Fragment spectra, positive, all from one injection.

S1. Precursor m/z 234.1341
ms2 = [(81.0338, 12, "C5H5O+"), (95.0493, 5, "C6H7O+"), (97.0650, 6, "C6H9O+"), (125.0600, 44, "C7H9O2+"), (143.0705, 6, "C7H11O3+ (C3H9NO2 lost)"), (157.0863, 39, "C8H13O3+ (C2H7NO2 lost)"), (185.0812, 100, "C9H13O4+ (CH7NO lost)"), (193.1315, 43), (203.0917, 41, "C9H15O5+ (CH5N lost)"), (217.1075, 7, "C10H17O5+ (NH3 lost)")]
-> Composition C10H20NO5+; not identified further. (p = 1.00). tR 330 s.

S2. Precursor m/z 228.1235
ms2 = [(91.0544, 4, "C7H7+"), (119.0494, 29, "C8H7O+"), (137.0600, 79, "C8H9O2+ (C3H9NO2 lost)"), (147.0443, 22, "C9H7O2+ (C2H11NO2 lost)"), (151.0757, 32, "C9H11O2+ (C2H7NO2 lost)"), (179.0706, 100, "C10H11O3+ (CH7NO lost)"), (186.0663, 6)]
-> Composition C11H18NO4+; not identified further. (p = 1.00). tR 331 s.

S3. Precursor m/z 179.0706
ms2 = [(119.0494, 18, "C8H7O+ (C2H4O2 lost)"), (137.0599, 100, "C8H9O2+ (C2H2O lost)"), (147.0443, 11, "C9H7O2+ (CH4O lost)")]
-> Composition C10H11O3+; not identified further. (p = 1.00). tR 331 s.

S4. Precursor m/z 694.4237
ms2 = [(87.0443, 100, "C4H7O2+"), (89.0600, 32, "C4H9O2+"), (133.0863, 23, "C6H13O3+"), (171.1492, 17)]
-> C30H64NO16+; most likely C30H60O16 as [M+NH4]+. No structure assigned. (p = 0.95). tR 331 s.
Candidates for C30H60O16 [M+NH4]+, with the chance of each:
- CC(=O)OCCOCCOCCOCCOCCOCCOCCOCCOCCOCCOCCOCCOCCOCCO (in silico) 18%
- not listed 82%

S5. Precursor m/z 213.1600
ms2 = [(83.0858, 100, "C6H11+"), (88.0759, 26, "C4H10NO+"), (89.0712, 6, "C3H9N2O+"), (121.0651, 5, "C8H9O+ (C3H12N2O lost)"), (124.1124, 15, "C8H14N+ (C3H7NO2 lost)"), (131.0818, 22, "C5H11N2O2+ (C6H10 lost)"), (135.0807, 5, "C9H11O+ (C2H10N2O lost)"), (153.0914, 5, "C9H13O2+ (C2H8N2 lost)"), (172.1531, 17), (181.0864, 4)]
-> C11H21N2O2+; most likely C11H20N2O2 as [M+H]+. No structure assigned. (p = 0.92). tR 332 s.

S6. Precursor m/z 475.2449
ms2 = [(164.1311, 2), (243.1495, 37, "C15H19N2O+"), (285.1599, 28, "C17H21N2O2+"), (317.1863, 22, "C18H25N2O3+"), (397.2131, 4, "C23H29N2O4+ (C2H6O3 lost)"), (425.2083, 3, "C24H29N2O5+ (CH6O2 lost)"), (429.2390, 4, "C24H33N2O5+ (CH2O2 lost)"), (443.2189, 9, "C24H31N2O6+ (CH4O lost)"), (457.2341, 24, "C25H33N2O6+ (H2O lost)"), (475.2447, 100, "precursor")]
-> C25H35N2O7+; most likely C25H34N2O7 as [M+H]+. No structure assigned. (p = 0.92). tR 335 s.

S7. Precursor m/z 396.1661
ms2 = [(189.0912, 12, "C12H13O2+"), (203.1068, 5, "C13H15O2+"), (230.0942, 16, "C14H14O3+•"), (231.1020, 38, "C14H15O3+"), (304.1179, 14, "C16H18NO5+ (C3H8O3 lost)"), (332.1132, 100, "C17H18NO6+ (C2H8O2 lost)"), (346.1292, 7, "C18H20NO6+ (CH6O2 lost)"), (364.1394, 10, "C18H22NO7+ (CH4O lost)")]
-> Composition C19H26NO8+; not identified further. (p = 0.97). tR 335 s.

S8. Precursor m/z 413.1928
ms2 = [(189.0912, 7, "C12H13O2+"), (230.0942, 9), (231.1020, 26, "C14H15O3+"), (304.1176, 9, "C16H18NO5+"), (332.1133, 100, "C17H18NO6+ (C2H11NO2 lost)"), (346.1295, 7, "C18H20NO6+ (CH9NO2 lost)"), (364.1398, 30, "C18H22NO7+ (CH7NO lost)"), (378.1561, 6, "C19H24NO7+ (H2O + NH3 lost)")]
-> C19H29N2O8+; most likely C19H25NO8 as [M+NH4]+. No structure assigned. (p = 0.93). tR 335 s.

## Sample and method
Source given for the study: environmental samples
Instrument: Q Exactive
Run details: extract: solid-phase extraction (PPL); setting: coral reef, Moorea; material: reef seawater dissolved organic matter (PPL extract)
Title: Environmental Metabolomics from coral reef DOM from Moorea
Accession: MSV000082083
